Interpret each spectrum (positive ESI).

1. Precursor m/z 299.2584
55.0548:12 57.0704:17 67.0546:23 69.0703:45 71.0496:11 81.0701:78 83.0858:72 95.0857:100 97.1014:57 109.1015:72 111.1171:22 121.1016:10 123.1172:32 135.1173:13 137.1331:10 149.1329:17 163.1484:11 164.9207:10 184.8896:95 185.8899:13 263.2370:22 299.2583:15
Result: Composition C18H35O3+; not identified further. RT 5.9 min.

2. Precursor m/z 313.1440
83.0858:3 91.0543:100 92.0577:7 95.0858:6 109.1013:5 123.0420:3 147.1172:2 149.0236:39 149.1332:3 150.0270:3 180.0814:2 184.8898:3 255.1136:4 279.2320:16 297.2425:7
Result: [M+H]+ of C19H20O4: Benzyl butyl phthalate, CCCCOC(=O)c1ccccc1C(=O)OCc1ccccc1, or an isomer much like it. RT 5.7 min.
Candidates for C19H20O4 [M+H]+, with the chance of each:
- Benzyl butyl phthalate, CCCCOC(=O)c1ccccc1C(=O)OCc1ccccc1 (0.91)
- something else (0.09)

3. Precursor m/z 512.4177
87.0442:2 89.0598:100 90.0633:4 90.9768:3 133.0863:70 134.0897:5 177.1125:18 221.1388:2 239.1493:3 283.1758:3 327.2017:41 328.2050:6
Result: C26H58NO8+; most likely C26H54O8 as [M+NH4]+. No structure assigned. RT 5.8 min.
Candidates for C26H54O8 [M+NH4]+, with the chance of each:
- Dodecylheptaglycol, CCCCCCCCCCCCOCCOCCOCCOCCOCCOCCOCCO (0.30)
- CCCCCCCCCCC(C)OCCOCCOCCOCCOCCOCCOCCO (in silico) (0.05)
- something else (0.65)

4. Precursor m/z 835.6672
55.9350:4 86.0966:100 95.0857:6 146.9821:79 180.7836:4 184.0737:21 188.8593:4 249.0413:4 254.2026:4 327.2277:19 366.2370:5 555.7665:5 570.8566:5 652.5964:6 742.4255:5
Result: C47H93N2NaO6P+; most likely C47H93N2O6P as [M+Na]+. No structure assigned. RT 7.0 min.

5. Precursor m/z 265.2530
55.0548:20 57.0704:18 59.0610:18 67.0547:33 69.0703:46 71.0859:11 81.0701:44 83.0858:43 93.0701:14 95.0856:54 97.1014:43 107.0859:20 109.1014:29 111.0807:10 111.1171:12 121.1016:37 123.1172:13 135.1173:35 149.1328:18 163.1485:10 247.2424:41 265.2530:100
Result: Lipid FA 18:1 (C18H34O2, [M+H-H2O]+), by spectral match. RT 7.0 min.

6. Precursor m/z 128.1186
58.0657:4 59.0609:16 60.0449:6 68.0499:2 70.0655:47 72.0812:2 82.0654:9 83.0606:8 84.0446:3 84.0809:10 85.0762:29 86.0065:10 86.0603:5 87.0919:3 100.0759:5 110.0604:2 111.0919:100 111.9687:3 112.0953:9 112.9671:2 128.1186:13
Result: Composition C6H14N3+; not identified further. RT 6.8 min.
Candidates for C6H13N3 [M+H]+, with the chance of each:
- 2-(2-methyl-4,5-dihydroimidazol-1-yl)ethanamine, CC1=NCCN1CCN (0.10)
- something else (0.90)

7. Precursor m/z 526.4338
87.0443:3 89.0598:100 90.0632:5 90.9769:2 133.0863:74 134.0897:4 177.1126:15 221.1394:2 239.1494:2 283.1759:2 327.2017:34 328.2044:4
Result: C27H60NO8+; most likely C27H56O8 as [M+NH4]+. No structure assigned. RT 6.2 min.
Candidates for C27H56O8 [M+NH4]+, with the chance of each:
- CCCCCCCCCCCCCOCCOCCOCCOCCOCCOCCOCCO (0.19)
- CCCCCCCCCCCC(C)OCCOCCOCCOCCOCCOCCOCCO (in silico) (0.10)
- something else (0.71)

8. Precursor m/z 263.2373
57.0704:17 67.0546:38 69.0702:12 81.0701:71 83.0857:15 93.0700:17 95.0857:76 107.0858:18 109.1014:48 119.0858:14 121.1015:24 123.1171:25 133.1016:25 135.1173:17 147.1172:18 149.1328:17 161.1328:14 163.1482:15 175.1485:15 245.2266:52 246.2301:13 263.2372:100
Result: Composition C18H31O+; not identified further. Class: Fatty Acyls. RT 6.6 min.

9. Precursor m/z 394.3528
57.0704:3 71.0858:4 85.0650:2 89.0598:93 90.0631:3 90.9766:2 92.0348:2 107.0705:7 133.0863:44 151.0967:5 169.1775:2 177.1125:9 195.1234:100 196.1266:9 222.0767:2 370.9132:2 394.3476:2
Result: C21H48NO5+; most likely C21H44O5 as [M+NH4]+. No structure assigned. Class: Organooxygen compounds. RT 6.2 min.
Candidates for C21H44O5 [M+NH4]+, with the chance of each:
- 2-[2-[2-(2-tridecoxyethoxy)ethoxy]ethoxy]ethanol, CCCCCCCCCCCCCOCCOCCOCCOCCO (0.13)
- 2-[2-[2-(2-tridecan-7-yloxyethoxy)ethoxy]ethoxy]ethanol, CCCCCCC(CCCCCC)OCCOCCOCCOCCO (0.06)
- CCCCCCCCCCCC(C)OCCOCCOCCOCCO (in silico) (0.04)
- something else (0.77)

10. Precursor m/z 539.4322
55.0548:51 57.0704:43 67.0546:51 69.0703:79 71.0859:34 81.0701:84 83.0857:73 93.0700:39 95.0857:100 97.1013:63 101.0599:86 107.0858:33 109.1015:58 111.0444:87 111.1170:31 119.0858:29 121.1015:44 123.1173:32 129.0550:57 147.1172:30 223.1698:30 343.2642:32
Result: Ion formula probably C32H59O6+. This ion alone may not settle the call. RT 6.9 min.

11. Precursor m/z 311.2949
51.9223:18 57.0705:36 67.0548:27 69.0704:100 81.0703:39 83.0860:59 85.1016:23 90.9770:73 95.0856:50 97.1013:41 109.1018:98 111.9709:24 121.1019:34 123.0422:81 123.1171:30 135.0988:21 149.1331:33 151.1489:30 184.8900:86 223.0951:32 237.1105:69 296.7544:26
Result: Composition C20H39O2+; not identified further. RT 6.4 min.

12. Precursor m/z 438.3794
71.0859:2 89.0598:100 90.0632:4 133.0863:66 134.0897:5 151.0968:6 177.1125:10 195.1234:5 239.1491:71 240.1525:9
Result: C23H52NO6+; most likely C23H48O6 as [M+NH4]+. No structure assigned. RT 6.2 min.
Candidates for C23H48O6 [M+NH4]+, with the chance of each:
- 2-[2-[2-[2-(2-tridecoxyethoxy)ethoxy]ethoxy]ethoxy]ethanol, CCCCCCCCCCCCCOCCOCCOCCOCCOCCO (0.13)
- CCCCCCCCCCCC(C)OCCOCCOCCOCCOCCO (in silico) (0.08)
- CCCCCCCC(CCCCC)OCCOCCOCCOCCOCCO (0.03)
- something else (0.76)

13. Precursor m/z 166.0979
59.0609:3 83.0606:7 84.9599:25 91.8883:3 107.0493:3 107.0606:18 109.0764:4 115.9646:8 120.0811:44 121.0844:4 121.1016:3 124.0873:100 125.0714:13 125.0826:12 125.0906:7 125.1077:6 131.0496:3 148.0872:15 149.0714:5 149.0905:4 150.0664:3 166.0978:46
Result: Composition C8H12N3O+; not identified further. RT 6.5 min.

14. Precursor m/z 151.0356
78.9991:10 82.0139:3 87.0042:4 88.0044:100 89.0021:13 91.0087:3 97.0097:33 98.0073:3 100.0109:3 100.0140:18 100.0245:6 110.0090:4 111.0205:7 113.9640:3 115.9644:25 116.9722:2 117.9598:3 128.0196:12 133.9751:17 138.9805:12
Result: Unknown. RT 6.1 min.

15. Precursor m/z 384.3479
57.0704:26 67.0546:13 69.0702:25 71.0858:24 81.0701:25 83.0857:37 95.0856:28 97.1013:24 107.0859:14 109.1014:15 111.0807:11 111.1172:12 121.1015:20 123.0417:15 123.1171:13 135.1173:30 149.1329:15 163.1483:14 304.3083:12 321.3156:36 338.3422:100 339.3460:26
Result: C23H46NO3+; most likely C23H45NO3 as [M+H]+. No structure assigned. RT 7.0 min.
Candidates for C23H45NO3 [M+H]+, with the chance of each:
- 23-amino-23-oxotricosanoic acid, NC(=O)CCCCCCCCCCCCCCCCCCCCCC(=O)O (0.10)
- something else (0.90)

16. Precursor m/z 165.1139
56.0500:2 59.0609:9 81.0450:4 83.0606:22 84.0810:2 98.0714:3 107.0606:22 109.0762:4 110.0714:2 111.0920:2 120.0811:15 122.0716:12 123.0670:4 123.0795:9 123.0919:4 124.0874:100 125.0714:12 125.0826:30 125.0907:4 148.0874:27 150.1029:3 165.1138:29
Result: Composition C8H13N4+; not identified further. RT 7.0 min.

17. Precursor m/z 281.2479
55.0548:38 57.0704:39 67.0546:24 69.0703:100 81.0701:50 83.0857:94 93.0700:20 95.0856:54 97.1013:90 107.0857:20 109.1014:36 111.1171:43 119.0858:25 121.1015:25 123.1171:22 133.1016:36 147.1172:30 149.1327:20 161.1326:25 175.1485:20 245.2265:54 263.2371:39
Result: Composition C18H33O2+; not identified further. Class: Fatty Acyls. RT 6.6 min.

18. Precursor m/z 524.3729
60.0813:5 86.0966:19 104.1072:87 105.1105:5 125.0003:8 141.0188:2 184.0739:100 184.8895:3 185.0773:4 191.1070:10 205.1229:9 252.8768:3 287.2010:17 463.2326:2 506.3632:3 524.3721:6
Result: LPC 18:0, C26H54NO7P, [M+H]+; lysophosphatidylcholine by its class-specific fragments. Branching and the place of the chain on the backbone are not determined. RT 5.7 min.

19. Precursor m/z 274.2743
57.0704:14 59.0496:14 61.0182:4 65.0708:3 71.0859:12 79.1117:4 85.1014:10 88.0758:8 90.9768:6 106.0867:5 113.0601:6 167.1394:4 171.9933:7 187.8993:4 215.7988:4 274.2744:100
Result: Composition C16H36NO2+; not identified further. RT 6.1 min.
Candidates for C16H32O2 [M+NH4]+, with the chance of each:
- Palmitic acid, CCCCCCCCCCCCCCCC(=O)O (0.30)
- something else (0.70)

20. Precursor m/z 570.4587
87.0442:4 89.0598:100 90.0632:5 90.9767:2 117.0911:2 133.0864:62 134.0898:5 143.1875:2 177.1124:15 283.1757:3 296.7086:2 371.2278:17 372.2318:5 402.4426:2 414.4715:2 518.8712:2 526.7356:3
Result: C29H64NO9+; most likely C29H60O9 as [M+NH4]+. No structure assigned. RT 6.1 min.
Candidates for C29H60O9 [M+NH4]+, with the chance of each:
- CCCCCCCCCCCC(C)OCCOCCOCCOCCOCCOCCOCCOCCO (0.26)
- CCCCCCCCCCCCCOCCOCCOCCOCCOCCOCCOCCOCCO (0.14)
- CCCCCCCCCCC(CC)OCCOCCOCCOCCOCCOCCOCCOCCO (in silico) (0.04)
- CCCCCCC(CCCCCC)OCCOCCOCCOCCOCCOCCOCCOCCO (in silico) (0.03)
- something else (0.53)

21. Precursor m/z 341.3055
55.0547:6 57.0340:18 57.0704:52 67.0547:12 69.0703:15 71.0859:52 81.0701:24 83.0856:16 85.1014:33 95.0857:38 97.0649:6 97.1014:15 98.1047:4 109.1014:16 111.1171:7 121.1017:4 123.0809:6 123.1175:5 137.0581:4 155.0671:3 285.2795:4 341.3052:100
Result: Composition C21H41O3+; not identified further. RT 7.1 min.

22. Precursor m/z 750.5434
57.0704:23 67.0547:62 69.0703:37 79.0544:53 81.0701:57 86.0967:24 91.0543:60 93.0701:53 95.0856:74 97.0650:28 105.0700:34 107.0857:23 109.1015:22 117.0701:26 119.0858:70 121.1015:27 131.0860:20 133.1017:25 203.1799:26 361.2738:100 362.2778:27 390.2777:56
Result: Composition C43H77NO7P+; not identified further. RT 6.9 min.

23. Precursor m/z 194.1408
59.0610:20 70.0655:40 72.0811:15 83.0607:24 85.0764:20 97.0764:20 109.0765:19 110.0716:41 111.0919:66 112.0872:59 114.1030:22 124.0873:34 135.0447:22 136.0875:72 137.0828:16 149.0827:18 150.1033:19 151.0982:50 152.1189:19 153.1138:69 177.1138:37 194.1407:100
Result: Composition C9H16N5+; not identified further. RT 7.2 min.

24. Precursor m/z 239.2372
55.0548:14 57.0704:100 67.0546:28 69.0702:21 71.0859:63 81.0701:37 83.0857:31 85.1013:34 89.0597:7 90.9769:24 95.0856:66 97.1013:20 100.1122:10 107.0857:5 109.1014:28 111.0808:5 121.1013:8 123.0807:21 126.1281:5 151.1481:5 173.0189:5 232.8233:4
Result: Composition C16H31O+; not identified further. Class: Fatty Acyls. RT 6.9 min.

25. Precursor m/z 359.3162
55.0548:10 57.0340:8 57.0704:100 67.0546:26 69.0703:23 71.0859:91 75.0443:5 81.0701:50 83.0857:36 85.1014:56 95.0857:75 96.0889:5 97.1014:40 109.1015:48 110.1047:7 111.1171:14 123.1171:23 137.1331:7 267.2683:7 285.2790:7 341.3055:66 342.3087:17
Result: MG 18:0, C21H42O4, [M+H]+ (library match). RT 7.0 min.

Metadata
Organism or sample type: Homo sapiens
MS platform: Q Exactive
Study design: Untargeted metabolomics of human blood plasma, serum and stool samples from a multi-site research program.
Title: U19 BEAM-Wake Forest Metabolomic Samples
Keywords: Serum, Plasma, Fecal
